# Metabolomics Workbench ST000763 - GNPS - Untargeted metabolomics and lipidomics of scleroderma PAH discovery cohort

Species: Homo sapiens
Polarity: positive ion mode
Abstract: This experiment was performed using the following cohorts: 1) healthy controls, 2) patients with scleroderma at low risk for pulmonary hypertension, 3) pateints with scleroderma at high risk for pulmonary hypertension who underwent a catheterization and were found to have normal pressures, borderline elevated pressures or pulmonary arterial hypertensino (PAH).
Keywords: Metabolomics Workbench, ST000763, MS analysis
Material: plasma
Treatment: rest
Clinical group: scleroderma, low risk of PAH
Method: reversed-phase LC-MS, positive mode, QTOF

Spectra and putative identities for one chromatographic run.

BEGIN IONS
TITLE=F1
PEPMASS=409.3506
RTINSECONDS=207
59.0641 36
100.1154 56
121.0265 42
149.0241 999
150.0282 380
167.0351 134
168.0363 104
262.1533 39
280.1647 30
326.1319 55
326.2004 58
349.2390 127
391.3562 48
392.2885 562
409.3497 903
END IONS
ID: Unassigned.

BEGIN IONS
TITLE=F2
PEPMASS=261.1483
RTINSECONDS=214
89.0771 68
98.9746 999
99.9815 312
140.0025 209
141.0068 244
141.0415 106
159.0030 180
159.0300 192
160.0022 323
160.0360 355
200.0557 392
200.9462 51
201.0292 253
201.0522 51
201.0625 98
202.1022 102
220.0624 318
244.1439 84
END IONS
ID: Not annotated.

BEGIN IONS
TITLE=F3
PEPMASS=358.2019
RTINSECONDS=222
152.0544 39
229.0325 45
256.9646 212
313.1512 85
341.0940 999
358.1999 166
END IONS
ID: Unknown.

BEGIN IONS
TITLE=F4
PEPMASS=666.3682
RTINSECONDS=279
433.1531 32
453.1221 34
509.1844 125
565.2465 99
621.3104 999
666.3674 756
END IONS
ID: Not annotated.

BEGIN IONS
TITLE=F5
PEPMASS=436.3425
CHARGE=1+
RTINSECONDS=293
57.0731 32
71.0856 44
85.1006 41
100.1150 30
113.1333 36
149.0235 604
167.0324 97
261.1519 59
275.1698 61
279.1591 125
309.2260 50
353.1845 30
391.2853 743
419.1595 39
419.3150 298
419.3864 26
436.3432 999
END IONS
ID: C26H46NO4+; most likely C26H42O4 as [M+NH4]+. No structure assigned. Likely class: Benzene and substituted derivatives. Estimated probability 0.92.
Fragment ions: 436.3432 C26H46NO4+ precursor | 419.3150 C26H43O4+ (NH3 lost) | 391.2853 C24H39O4+ (C2H7N lost) | 279.1591 C16H23O4+ | 149.0235 C8H5O3+ | 113.1333 C8H17+ | 85.1006 C6H13+ | 71.0856 C5H11+

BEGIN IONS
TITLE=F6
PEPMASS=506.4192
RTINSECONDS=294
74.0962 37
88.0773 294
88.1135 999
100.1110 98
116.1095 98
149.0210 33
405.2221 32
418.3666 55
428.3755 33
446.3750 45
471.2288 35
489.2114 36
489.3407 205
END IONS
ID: Unknown.

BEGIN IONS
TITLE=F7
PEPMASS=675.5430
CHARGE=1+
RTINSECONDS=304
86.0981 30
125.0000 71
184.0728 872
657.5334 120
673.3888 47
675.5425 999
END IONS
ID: [M+H]+ of SM 32:1;O2, C37H75N2O6P (rule-based lipid annotation).
Fragment ions: 675.5425 C37H76N2O6P+ precursor | 657.5334 C37H74N2O5P+ (H2O lost) | 125.0000 C2H6O4P+

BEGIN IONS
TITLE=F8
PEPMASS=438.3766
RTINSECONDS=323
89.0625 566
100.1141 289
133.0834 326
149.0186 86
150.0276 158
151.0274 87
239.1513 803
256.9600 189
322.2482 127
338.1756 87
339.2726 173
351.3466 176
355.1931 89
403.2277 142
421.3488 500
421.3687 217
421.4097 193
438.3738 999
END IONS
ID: Unknown.

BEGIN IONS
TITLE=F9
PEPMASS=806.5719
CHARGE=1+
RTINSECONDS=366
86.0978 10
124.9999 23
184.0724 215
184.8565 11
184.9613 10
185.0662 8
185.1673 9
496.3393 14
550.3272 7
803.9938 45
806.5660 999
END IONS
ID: Lipid: PC 38:6 (C46H80NO8P, [M+H]+). Only the total of carbons and double bonds is known.
Fragment ions: 806.5660 C46H81NO8P+ precursor | 496.3393 C24H51NO7P+ | 124.9999 C2H6O4P+

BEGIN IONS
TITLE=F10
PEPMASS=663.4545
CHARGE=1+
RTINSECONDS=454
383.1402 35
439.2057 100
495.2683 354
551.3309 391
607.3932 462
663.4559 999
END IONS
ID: [M+H]+, C42H63O4P, CC(C)(C)c1ccc(OP(=O)(Oc2ccc(C(C)(C)C)cc2C(C)(C)C)Oc2ccc(C(C)(C)C)cc2C(C)(C)C)c(C(C)(C)C)c1, Tris(2,4-di-tert-butylphenyl)phosphate [level 2].
Fragment ions: 663.4559 C42H64O4P+ precursor | 607.3932 C38H56O4P+ (C4H8 lost) | 551.3309 C34H48O4P+ | 495.2683 C30H40O4P+ | 439.2057 C26H32O4P+ | 383.1402 C22H24O4P+

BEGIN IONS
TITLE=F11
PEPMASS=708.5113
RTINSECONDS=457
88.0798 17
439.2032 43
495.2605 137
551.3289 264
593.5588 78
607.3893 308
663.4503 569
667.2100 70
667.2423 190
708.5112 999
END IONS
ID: Unknown.

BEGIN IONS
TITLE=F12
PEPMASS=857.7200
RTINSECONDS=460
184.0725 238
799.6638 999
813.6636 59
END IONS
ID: No confident match or formula.

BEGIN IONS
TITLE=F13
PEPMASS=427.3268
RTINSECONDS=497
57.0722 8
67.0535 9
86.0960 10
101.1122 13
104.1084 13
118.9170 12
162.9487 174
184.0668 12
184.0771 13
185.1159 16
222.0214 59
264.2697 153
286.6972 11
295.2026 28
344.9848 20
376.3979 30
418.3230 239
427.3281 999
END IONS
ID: Unassigned.
